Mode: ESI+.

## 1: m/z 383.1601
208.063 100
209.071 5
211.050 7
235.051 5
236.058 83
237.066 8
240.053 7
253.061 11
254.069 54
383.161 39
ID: Best ion formula, uncertain: C21H23N2O5+. Class: Diazanaphthalenes. Estimated probability 0.61. tR 8.3 min.
Assigned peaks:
- 383.161: C21H23N2O5+ precursor
- 254.069: C14H10N2O3+•
- 253.061: C14H9N2O3+ (C7H14O2 lost)
- 237.066: C14H9N2O2+ (C7H14O3 lost)
- 236.058: C14H8N2O2+•
- 211.050: C12H7N2O2+ (C9H16O3 lost)
- 209.071: C13H9N2O+ (C8H14O4 lost)
- 208.063: C13H8N2O+•
Candidates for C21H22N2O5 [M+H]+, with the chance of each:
- CCCCC(C(=O)O)C(O)c1cccc2nc3c(C(=O)OC)cccc3nc12 (in silico): 10%
- something else: 90%

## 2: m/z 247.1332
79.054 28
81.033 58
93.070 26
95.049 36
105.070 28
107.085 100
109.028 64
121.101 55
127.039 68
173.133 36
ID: Ion formula C15H19O3+; adduct and structure open. Estimated probability 1.00. tR 8.2 min.
Assigned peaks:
- 173.133: C13H17+ (C2H2O3 lost)
- 127.039: C6H7O3+ (C9H12 lost)
- 121.101: C9H13+ (C6H6O3 lost)
- 109.028: C6H5O2+ (C9H14O lost)
- 107.085: C8H11+ (C7H8O3 lost)
- 105.070: C8H9+ (C7H10O3 lost)
- 95.049: C6H7O+ (C9H12O2 lost)
- 93.070: C7H9+ (C8H10O3 lost)
- 81.033: C5H5O+ (C10H14O2 lost)
- 79.054: C6H7+ (C9H12O3 lost)

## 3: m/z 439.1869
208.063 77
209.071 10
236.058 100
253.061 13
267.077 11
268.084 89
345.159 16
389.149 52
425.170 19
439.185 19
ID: Ion C24H27N2O6+, likely [M+H]+ of C24H26N2O6; structure open. Class: Diazanaphthalenes. Estimated probability 0.97. tR 8.0 min.
Assigned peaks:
- 439.185: C24H27N2O6+ precursor
- 425.170: C23H25N2O6+ (CH2 lost)
- 389.149: C23H21N2O4+ (CH6O2 lost)
- 345.159: C22H21N2O2+ (C2H6O4 lost)
- 268.084: C15H12N2O3+•
- 267.077: C15H11N2O3+ (C9H16O3 lost)
- 253.061: C14H9N2O3+ (C10H18O3 lost)
- 236.058: C14H8N2O2+•
- 209.071: C13H9N2O+
- 208.063: C13H8N2O+•

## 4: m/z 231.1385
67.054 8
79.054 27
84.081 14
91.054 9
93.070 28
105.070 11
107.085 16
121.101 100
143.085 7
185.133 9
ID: The ion is best explained as C15H19O2+. tR 8.1 min.
Assigned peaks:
- 185.133: C14H17+ (CH2O2 lost)
- 143.085: C11H11+ (C4H8O2 lost)
- 121.101: C9H13+ (C6H6O2 lost)
- 107.085: C8H11+ (C7H8O2 lost)
- 105.070: C8H9+ (C7H10O2 lost)
- 93.070: C7H9+ (C8H10O2 lost)
- 91.054: C7H7+ (C8H12O2 lost)
- 79.054: C6H7+ (C9H12O2 lost)
- 67.054: C5H7+ (C10H12O2 lost)

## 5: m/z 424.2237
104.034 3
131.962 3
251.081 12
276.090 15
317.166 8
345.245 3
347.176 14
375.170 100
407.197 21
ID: Ion formula C24H30N3O4+; adduct and structure open. Estimated probability 0.99. tR 8.1 min.
Assigned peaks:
- 407.197: C24H27N2O4+ (NH3 lost)
- 375.170: C23H23N2O3+ (CH7NO lost)
- 347.176: C22H23N2O2+ (C2H7NO2 lost)
- 317.166: C21H21N2O+ (C3H9NO3 lost)
- 276.090: C17H12N2O2+•
- 251.081: C15H11N2O2+ (C9H19NO2 lost)

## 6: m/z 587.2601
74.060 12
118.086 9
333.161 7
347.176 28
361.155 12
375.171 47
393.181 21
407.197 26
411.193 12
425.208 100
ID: Ion C30H39N2O10+, likely [M+H]+ of C30H38N2O10; structure open. Estimated probability 0.90. tR 7.9 min.
Assigned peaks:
- 425.208: C24H29N2O5+ (C6H10O5 lost)
- 407.197: C24H27N2O4+ (C6H12O6 lost)
- 393.181: C23H25N2O4+ (C7H14O6 lost)
- 375.171: C23H23N2O3+
- 361.155: C22H21N2O3+
- 347.176: C22H23N2O2+
- 118.086: C5H12NO2+
- 74.060: C3H8NO+

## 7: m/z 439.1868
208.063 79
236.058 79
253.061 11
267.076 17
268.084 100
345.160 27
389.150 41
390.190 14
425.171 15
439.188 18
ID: Ion C24H27N2O6+, likely [M+H]+ of C24H26N2O6; structure open. Estimated probability 0.97. tR 8.4 min.
Assigned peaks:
- 439.188: C24H27N2O6+ precursor
- 425.171: C23H25N2O6+ (CH2 lost)
- 389.150: C23H21N2O4+ (CH6O2 lost)
- 345.160: C22H21N2O2+ (C2H6O4 lost)
- 268.084: C15H12N2O3+•
- 267.076: C15H11N2O3+ (C9H16O3 lost)
- 253.061: C14H9N2O3+ (C10H18O3 lost)
- 236.058: C14H8N2O2+•
- 208.063: C13H8N2O+•

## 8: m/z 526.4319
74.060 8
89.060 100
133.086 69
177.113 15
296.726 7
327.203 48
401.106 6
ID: Ion C27H60NO8+, likely [M+NH4]+ of C27H56O8; structure open. Class: Organooxygen compounds. Estimated probability 0.98. tR 8.7 min.
Candidates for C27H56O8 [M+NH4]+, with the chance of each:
- CCCCCCCCCCCCCOCCOCCOCCOCCOCCOCCOCCO: 19%
- CCCCCCCCCCCC(C)OCCOCCOCCOCCOCCOCCOCCO (in silico): 10%
- something else: 71%

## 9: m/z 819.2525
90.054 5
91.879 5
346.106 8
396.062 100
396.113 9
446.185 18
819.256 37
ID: Unknown. tR 8.4 min.

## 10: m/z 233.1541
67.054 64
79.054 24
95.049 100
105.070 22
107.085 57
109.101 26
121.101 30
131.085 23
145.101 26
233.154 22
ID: Ion formula C15H21O2+; adduct and structure open. Estimated probability 1.00. tR 8.1 min.
Assigned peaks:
- 233.154: C15H21O2+ precursor
- 145.101: C11H13+ (C4H8O2 lost)
- 131.085: C10H11+ (C5H10O2 lost)
- 121.101: C9H13+ (C6H8O2 lost)
- 109.101: C8H13+ (C7H8O2 lost)
- 107.085: C8H11+ (C7H10O2 lost)
- 105.070: C8H9+ (C7H12O2 lost)
- 95.049: C6H7O+ (C9H14O lost)
- 79.054: C6H7+ (C9H14O2 lost)
- 67.054: C5H7+ (C10H14O2 lost)

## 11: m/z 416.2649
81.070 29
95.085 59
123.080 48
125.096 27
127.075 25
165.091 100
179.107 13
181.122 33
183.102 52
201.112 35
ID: C21H34O7, seen as [M+NH4]+. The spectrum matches 2-[5-[2-[2-[5-(2-oxopropyl)oxolan-2-yl]propanoyloxy]butyl]oxolan-2-yl]propanoic acid, CCC(CC1CCC(C(C)C(=O)O)O1)OC(=O)C(C)C1CCC(CC(C)=O)O1 (MSI level 2). No standard was run, so an isomer is possible. Compound class: Organic acids and derivatives / Carboxylic acids and derivatives. tR 8.6 min.
Assigned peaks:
- 201.112: C10H17O4+ (piece *OC(=O)C(C)C1CCC(CC(C)=O)O1)
- 183.102: C10H15O3+ (piece *C(=O)C(C)C1CCC(CC(C)=O)O1)
- 181.122: C11H17O2+
- 165.091: C10H13O2+
- 127.075: C7H11O2+ (piece *C1CCC(CC(C)=O)O1)
- 125.096: C8H13O+
- 123.080: C8H11O+
- 95.085: C7H11+
- 81.070: C6H9+

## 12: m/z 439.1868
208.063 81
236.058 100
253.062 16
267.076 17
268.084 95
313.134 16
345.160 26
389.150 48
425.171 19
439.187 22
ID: Ion C24H27N2O6+, likely [M+H]+ of C24H26N2O6; structure open. Class: Diazanaphthalenes. Estimated probability 0.97. tR 8.3 min.
Assigned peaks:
- 439.187: C24H27N2O6+ precursor
- 425.171: C23H25N2O6+ (CH2 lost)
- 389.150: C23H21N2O4+ (CH6O2 lost)
- 345.160: C22H21N2O2+ (C2H6O4 lost)
- 313.134: C21H17N2O+ (C3H10O5 lost)
- 268.084: C15H12N2O3+•
- 267.076: C15H11N2O3+ (C9H16O3 lost)
- 253.062: C14H9N2O3+ (C10H18O3 lost)
- 236.058: C14H8N2O2+•
- 208.063: C13H8N2O+•

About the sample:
Organism: Amycolatopsis japonicum
Acquired on: Orbitrap ID-X
Study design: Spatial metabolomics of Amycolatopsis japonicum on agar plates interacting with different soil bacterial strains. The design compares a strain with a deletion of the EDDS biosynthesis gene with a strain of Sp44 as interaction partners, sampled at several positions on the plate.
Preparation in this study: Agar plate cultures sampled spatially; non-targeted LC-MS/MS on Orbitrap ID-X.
Genotype: EDDS gene deletion mutant
Setting: agar plate
Dataset: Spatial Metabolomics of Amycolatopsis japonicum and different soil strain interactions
